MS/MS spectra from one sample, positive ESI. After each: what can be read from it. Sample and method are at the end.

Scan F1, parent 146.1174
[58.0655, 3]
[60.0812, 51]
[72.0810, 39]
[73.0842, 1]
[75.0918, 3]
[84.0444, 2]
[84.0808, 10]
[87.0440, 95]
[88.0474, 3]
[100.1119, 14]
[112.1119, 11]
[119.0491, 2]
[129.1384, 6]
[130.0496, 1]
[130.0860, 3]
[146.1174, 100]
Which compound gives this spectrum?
Composition C7H16NO2+; not identified further. (p = 1.00). RT 0.3 min.
Annotated peaks: 60.0812 C3H10N+ | 72.0810 C4H10N+ | 84.0808 C5H10N+ | 87.0440 C4H7O2+ | 100.1119 C6H14N+ | 146.1174 precursor

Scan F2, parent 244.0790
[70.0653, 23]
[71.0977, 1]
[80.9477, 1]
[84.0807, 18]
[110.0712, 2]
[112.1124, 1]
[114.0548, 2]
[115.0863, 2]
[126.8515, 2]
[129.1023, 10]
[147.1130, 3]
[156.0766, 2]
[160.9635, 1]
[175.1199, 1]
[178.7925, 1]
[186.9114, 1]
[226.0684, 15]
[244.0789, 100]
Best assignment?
Composition C8H15NNaO6+; not identified further. This ion alone may not settle the call. (p = 0.94). RT 0.3 min.
Annotated peaks: 70.0653 C4H8N+ | 84.0807 C5H10N+ | 114.0548 C5H8NO2+ | 226.0684 C8H13NNaO5+ | 244.0789 precursor

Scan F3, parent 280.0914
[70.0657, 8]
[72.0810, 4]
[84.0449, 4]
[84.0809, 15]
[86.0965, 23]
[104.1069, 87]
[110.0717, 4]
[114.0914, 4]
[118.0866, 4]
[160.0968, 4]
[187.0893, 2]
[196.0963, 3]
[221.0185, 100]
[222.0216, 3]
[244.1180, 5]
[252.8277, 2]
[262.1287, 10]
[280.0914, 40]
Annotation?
Glycero-3-phosphocholine, C[N+](C)(C)CCOP(=O)([O-])OCC(O)CO; C8H20NO6P, [M+Na]+. No standard was run. Likely class: Glycerophospholipids. (p = 0.95). RT 0.3 min.
Annotated peaks: 70.0657 C4H8N+ | 84.0809 C5H10N+ | 86.0965 C5H12N+ | 104.1069 C5H14NO+ choline | 114.0914 C6H12NO+ | 118.0866 C5H12NO2+ | 160.0968 C7H14NO3+ | 221.0185 C5H11NaO6P+ (piece *CCOP(=O)([O-])OCC(O)CO) | 280.0914 precursor
Possible structures for C8H20NO6P [M+Na]+ (probability): Glycero-3-phosphocholine, C[N+](C)(C)CCOP(=O)([O-])OCC(O)CO 0.95 | none of these 0.05

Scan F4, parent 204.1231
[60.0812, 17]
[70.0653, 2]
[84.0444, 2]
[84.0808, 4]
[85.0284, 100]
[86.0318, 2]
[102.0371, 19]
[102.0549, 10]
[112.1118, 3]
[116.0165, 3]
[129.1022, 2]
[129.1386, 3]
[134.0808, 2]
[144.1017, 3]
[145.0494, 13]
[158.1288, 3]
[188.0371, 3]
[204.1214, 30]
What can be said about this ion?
Composition C9H18NO4+; not identified further. (p = 1.00). RT 0.3 min.
Annotated peaks: 60.0812 C3H10N+ | 84.0808 C5H10N+ | 85.0284 C4H5O2+ | 102.0549 C4H8NO2+ | 145.0494 C6H9O4+ | 204.1214 precursor

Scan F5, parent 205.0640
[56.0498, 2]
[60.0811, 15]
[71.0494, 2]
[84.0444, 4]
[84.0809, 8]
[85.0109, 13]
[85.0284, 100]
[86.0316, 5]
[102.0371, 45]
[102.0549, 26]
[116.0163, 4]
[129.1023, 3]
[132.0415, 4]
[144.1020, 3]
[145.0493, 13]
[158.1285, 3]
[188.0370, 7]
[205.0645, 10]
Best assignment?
Composition C7H13N2O3S+; not identified further. Likely class: Carboxylic acids and derivatives. (p = 0.99). RT 0.4 min.
Annotated peaks: 60.0811 C3H10N+ | 84.0809 C5H10N+ | 85.0109 C4H5S+ | 85.0284 C4H5O2+ | 102.0371 C4H8NS+ | 102.0549 C4H8NO2+ | 116.0163 C4H6NOS+ | 188.0370 C7H10NO3S+ | 205.0645 precursor
Possible structures for C7H12N2O3S [M+H]+ (probability): 2-[(2-methyl-1,3-thiazolidine-4-carbonyl)amino]acetic acid, CC1NC(C(=O)NCC(=O)O)CS1 0.08 | C=CSCC(N)C(=O)NCC(=O)O (in silico) 0.04 | none of these 0.88

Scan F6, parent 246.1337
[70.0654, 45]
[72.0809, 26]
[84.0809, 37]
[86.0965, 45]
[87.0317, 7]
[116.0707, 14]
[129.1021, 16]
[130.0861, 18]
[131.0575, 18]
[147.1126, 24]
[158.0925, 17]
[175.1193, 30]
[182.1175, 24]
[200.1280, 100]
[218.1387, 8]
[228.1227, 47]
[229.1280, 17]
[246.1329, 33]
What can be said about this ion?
Composition C11H20NO5+; not identified further. Likely class: Carboxylic acids and derivatives. (p = 0.99). RT 0.4 min.
Annotated peaks: 70.0654 C4H8N+ | 72.0809 C4H10N+ | 84.0809 C5H10N+ | 86.0965 C5H12N+ | 116.0707 C5H10NO2+ | 130.0861 C6H12NO2+ | 182.1175 C10H16NO2+ | 200.1280 C10H18NO3+ | 218.1387 C10H20NO4+ | 228.1227 C11H18NO4+ | 246.1329 precursor

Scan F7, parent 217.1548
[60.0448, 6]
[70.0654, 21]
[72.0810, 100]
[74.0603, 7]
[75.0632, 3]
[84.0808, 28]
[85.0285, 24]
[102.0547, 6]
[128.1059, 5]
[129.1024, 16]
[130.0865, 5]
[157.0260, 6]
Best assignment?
Ion C10H21N2O3+, likely [M+H]+ of C10H20N2O3; structure open. Likely class: Carboxylic acids and derivatives. (p = 0.97). RT 0.5 min.
Annotated peaks: 60.0448 C2H6NO+ | 70.0654 C4H8N+ | 72.0810 C4H10N+ | 74.0603 C3H8NO+ | 84.0808 C5H10N+ | 85.0285 C4H5O2+ | 102.0547 C4H8NO2+ | 129.1024 C6H13N2O+ | 130.0865 C6H12NO2+
Possible structures for C10H20N2O3 [M+H]+ (probability): Valylvaline, CC(C)C(N)C(=O)NC(C(=O)O)C(C)C 0.18 | 2-(2-aminopentanoylamino)-3-methylbutanoic acid, CCCC(N)C(=O)NC(C(=O)O)C(C)C 0.04 | none of these 0.78

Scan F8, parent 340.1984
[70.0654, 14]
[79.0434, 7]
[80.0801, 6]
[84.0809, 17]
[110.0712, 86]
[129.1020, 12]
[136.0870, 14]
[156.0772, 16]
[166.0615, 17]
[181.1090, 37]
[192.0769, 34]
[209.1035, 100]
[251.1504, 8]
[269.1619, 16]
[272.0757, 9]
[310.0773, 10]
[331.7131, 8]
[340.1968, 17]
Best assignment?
Ion C15H26N5O4+, likely [M+H]+ of C15H25N5O4; structure open. Likely class: Polypeptides. (p = 0.97). RT 0.5 min.
Annotated peaks: 70.0654 C4H8N+ | 84.0809 C5H10N+ | 110.0712 C5H8N3+ | 129.1020 C6H13N2O+ | 136.0870 C7H10N3+ | 156.0772 C6H10N3O2+ | 166.0615 C7H8N3O2+ | 181.1090 C8H13N4O+ | 192.0769 C9H10N3O2+ | 209.1035 C9H13N4O2+ | 251.1504 C12H19N4O2+ | 340.1968 precursor
Possible structures for C15H25N5O4 [M+H]+ (probability): CCC(C)C(NC(=O)C(Cc1cnc[nH]1)NC(=O)C(C)N)C(=O)O 0.14 | CC(C)CC(NC(=O)C(Cc1cnc[nH]1)NC(=O)C(C)N)C(=O)O 0.13 | none of these 0.73

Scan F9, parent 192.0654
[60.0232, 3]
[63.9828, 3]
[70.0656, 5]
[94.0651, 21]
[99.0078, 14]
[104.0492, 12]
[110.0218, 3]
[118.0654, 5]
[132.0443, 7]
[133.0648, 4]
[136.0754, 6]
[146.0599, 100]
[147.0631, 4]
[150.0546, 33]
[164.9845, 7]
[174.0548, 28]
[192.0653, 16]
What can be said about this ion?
Composition C10H10NO3+; not identified further. (p = 1.00). RT 0.5 min.
Annotated peaks: 94.0651 C6H8N+ | 99.0078 C4H3O3+ | 104.0492 C7H6N+ | 118.0654 C8H8N+ | 132.0443 C8H6NO+ | 133.0648 C9H9O+ | 136.0754 C8H10NO+ | 146.0599 C9H8NO+ | 150.0546 C8H8NO2+ | 174.0548 C10H8NO2+ | 192.0653 precursor

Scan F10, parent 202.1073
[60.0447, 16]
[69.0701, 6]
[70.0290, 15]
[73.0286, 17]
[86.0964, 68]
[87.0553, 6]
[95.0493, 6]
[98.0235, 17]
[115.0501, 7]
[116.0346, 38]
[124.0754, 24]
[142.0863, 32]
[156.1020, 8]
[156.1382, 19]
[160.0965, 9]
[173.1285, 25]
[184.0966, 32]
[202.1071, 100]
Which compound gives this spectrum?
Composition C9H16NO4+; not identified further. Likely class: Organooxygen compounds. (p = 1.00). RT 0.6 min.
Annotated peaks: 60.0447 C2H6NO+ | 69.0701 C5H9+ | 70.0290 C3H4NO+ | 73.0286 C3H5O2+ | 86.0964 C5H12N+ | 95.0493 C6H7O+ | 98.0235 C4H4NO2+ | 116.0346 C4H6NO3+ | 124.0754 C7H10NO+ | 142.0863 C7H12NO2+ | 156.1020 C8H14NO2+ | 160.0965 C7H14NO3+ | 184.0966 C9H14NO3+ | 202.1071 precursor

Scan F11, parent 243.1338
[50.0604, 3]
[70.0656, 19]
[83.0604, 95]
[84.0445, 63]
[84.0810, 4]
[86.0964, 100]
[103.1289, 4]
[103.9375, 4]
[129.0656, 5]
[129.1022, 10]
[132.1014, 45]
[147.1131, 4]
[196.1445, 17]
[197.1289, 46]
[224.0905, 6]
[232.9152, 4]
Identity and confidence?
Composition C11H19N2O4+; not identified further. Likely class: Carboxylic acids and derivatives. (p = 1.00). RT 0.6 min.
Annotated peaks: 70.0656 C4H8N+ | 83.0604 C4H7N2+ | 84.0445 C4H6NO+ | 84.0810 C5H10N+ | 86.0964 C5H12N+ | 129.0656 C5H9N2O2+ | 129.1022 C6H13N2O+ | 132.1014 C6H14NO2+ | 147.1131 C6H15N2O2+ | 197.1289 C10H17N2O2+

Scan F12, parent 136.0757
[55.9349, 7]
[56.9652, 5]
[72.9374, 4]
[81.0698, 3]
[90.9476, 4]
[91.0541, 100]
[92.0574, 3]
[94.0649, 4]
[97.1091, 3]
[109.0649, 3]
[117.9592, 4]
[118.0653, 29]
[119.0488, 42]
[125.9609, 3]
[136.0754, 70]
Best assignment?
Composition C8H10NO+; not identified further. Likely class: Benzene and substituted derivatives. Possibly formed in the source. (p = 1.00). RT 0.6 min.
Annotated peaks: 91.0541 C7H7+ | 118.0653 C8H8N+ | 119.0488 C8H7O+ | 136.0754 precursor

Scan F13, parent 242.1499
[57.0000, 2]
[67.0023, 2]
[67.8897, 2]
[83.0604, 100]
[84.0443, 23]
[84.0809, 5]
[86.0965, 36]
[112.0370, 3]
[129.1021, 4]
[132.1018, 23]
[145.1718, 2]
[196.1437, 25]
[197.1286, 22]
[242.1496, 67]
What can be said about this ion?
Composition C11H20N3O3+; not identified further. Likely class: Carboxylic acids and derivatives. (p = 0.99). RT 0.6 min.
Annotated peaks: 83.0604 C4H7N2+ | 84.0443 C4H6NO+ | 84.0809 C5H10N+ | 86.0965 C5H12N+ | 129.1021 C6H13N2O+ | 132.1018 C6H14NO2+ | 196.1437 C10H18N3O+ | 197.1286 C10H17N2O2+ | 242.1496 precursor
Possible structures (probability): Gln-Leu, CC(C)CC(NC(=O)C(N)CCC(N)=O)C(=O)O as [M+H-H2O]+ 0.08 | CC(C)CC1NC(=O)C(CCC(N)=O)NC1=O as [M+H]+ 0.06 | Gln-Ile, CCC(C)C(NC(=O)C(N)CCC(N)=O)C(=O)O as [M+H-H2O]+ 0.03 | none of these 0.83

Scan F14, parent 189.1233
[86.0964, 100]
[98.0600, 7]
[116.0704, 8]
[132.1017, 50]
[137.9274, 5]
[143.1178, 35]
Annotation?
Ion C8H17N2O3+, likely [M+H]+ of C8H16N2O3; structure open. Likely class: Carboxylic acids and derivatives. (p = 0.97). RT 0.6 min.
Annotated peaks: 86.0964 C5H12N+ | 98.0600 C5H8NO+ | 116.0704 C5H10NO2+ | 132.1017 C6H14NO2+ | 143.1178 C7H15N2O+
Possible structures for C8H16N2O3 [M+H]+ (probability): Gly-Ile, CCC(C)C(NC(=O)CN)C(=O)O 0.15 | Gly-Leu, CC(C)CC(NC(=O)CN)C(=O)O 0.12 | none of these 0.73

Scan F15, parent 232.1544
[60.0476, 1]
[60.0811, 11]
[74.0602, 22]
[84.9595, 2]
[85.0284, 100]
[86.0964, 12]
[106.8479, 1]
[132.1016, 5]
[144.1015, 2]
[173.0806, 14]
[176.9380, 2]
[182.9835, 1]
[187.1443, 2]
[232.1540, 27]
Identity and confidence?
acylcarnitine; CAR 4:0; C11H21NO4; [M+H]+. Branching and the place of the chain on the backbone are not determined. RT 0.7 min.
Annotated peaks: 60.0811 C3H10N+ | 74.0602 C3H8NO+ | 85.0284 C4H5O2+ | 86.0964 C5H12N+ | 132.1016 C6H14NO2+ | 173.0806 C8H13O4+ | 232.1540 precursor

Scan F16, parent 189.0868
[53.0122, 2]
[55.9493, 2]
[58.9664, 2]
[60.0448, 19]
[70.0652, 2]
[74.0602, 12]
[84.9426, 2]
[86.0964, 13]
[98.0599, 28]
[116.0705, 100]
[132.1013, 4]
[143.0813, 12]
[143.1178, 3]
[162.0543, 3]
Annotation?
Composition C7H13N2O4+; not identified further. (p = 0.99). RT 0.7 min.
Annotated peaks: 60.0448 C2H6NO+ | 74.0602 C3H8NO+ | 86.0964 C5H12N+ | 98.0599 C5H8NO+ | 116.0705 C5H10NO2+ | 143.0813 C6H11N2O2+

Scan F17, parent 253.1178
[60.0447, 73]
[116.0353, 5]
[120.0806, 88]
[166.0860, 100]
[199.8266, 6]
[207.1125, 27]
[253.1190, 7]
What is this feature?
Ser-phe, NC(CO)C(=O)NC(Cc1ccccc1)C(=O)O or a close isomer (C12H16N2O4, [M+H]+). Likely class: Carboxylic acids and derivatives. (p = 0.93). RT 0.8 min.
Annotated peaks: 60.0447 C2H6NO+ | 120.0806 C8H10N+ | 166.0860 C9H12NO2+ | 207.1125 C11H15N2O2+ | 253.1190 precursor
Possible structures for C12H16N2O4 [M+H]+ (probability): Ser-phe, NC(CO)C(=O)NC(Cc1ccccc1)C(=O)O 0.93 | none of these 0.07

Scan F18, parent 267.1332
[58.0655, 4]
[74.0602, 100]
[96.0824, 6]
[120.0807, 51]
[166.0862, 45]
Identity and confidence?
Ion C13H19N2O4+, likely [M+H]+ of C13H18N2O4; structure open. Likely class: Carboxylic acids and derivatives. (p = 1.00). RT 1.0 min.
Annotated peaks: 58.0655 C3H8N+ | 74.0602 C3H8NO+ | 120.0807 C8H10N+ | 166.0862 C9H12NO2+
Possible structures for C13H18N2O4 [M+H]+ (probability): H-Thr-Phe-OH, CC(O)C(N)C(=O)NC(Cc1ccccc1)C(=O)O 0.10 | none of these 0.90

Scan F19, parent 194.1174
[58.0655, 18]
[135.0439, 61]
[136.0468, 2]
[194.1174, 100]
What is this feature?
Ion C11H16NO2+, likely [M+H]+ of C11H15NO2; structure open. (p = 0.94). RT 1.5 min.
Annotated peaks: 58.0655 C3H8N+ | 135.0439 C8H7O2+ | 194.1174 precursor
Possible structures for C11H15NO2 [M+H]+ (probability): 1,3-Benzodioxolylbutanamine, CCC(N)Cc1ccc2c(c1)OCO2 0.10 | 3-[[ethyl(methyl)amino]methyl]benzoic acid, CCN(C)Cc1cccc(C(=O)O)c1 0.05 | CNC(C)Cc1cccc(C(=O)O)c1 (in silico) 0.05 | none of these 0.80

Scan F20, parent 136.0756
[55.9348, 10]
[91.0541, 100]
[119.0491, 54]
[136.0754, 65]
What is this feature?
Composition C8H10NO+; not identified further. (p = 1.00). RT 2.0 min.
Annotated peaks: 91.0541 C7H7+ | 119.0491 C8H7O+ | 136.0754 precursor

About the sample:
Organism: Rattus norvegicus
MS platform: Q Exactive
Setting: site NY
Material: cecum
Method: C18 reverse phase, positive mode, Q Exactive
Extract: 50% MeOH
Project: CMI - SEED - Cecum Metabolomics
Keywords: rat, cecum, SEED, CMI
